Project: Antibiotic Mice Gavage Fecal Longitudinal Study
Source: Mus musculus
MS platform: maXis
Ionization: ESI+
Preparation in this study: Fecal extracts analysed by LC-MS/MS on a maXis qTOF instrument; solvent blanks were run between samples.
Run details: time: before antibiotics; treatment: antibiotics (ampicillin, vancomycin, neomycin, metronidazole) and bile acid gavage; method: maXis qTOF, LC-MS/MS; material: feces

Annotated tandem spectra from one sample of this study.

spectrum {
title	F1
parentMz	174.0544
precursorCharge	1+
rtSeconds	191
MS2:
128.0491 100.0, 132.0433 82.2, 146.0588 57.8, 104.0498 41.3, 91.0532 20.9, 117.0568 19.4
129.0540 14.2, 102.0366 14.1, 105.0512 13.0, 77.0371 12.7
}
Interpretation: Composition C10H8NO2+; not identified further. Class: Indoles and derivatives.
Possible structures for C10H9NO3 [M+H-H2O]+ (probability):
  (2-oxo-2,3-dihydro-1H-indol-3-yl)acetic acid, O=C(O)CC1C(O)=Nc2ccccc21, p=0.30
  other, p=0.70

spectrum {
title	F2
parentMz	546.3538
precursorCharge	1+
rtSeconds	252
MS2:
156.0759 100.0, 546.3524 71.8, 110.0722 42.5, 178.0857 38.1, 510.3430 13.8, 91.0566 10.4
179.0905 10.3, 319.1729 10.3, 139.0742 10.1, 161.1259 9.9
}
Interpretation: Composition C30H48N3O6+; not identified further.

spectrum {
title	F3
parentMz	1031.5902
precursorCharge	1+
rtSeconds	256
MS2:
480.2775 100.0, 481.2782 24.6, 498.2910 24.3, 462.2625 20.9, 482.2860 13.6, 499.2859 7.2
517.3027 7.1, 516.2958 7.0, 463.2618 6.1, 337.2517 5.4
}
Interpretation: Composition C52H91N2O14S2+; not identified further. Class: Steroids and steroid derivatives.
Possible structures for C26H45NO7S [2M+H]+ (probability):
  taurohyocholic acid, CC(CCC(=O)NCCS(=O)(=O)O)C1CCC2C3C(O)C(O)C4CC(O)CCC4(C)C3CCC12C, p=0.30
  other, p=0.70

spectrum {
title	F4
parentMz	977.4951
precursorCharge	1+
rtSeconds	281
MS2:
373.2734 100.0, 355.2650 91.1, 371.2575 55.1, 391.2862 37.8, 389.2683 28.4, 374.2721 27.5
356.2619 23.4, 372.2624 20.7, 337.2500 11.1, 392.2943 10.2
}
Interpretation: Composition C48H81O16S2+; not identified further.

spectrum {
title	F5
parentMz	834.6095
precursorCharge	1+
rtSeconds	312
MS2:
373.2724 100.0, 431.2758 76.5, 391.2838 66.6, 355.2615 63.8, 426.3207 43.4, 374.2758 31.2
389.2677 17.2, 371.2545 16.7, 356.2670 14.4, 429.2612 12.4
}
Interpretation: Composition C48H84NO10+; not identified further. Class: Steroids and steroid derivatives.
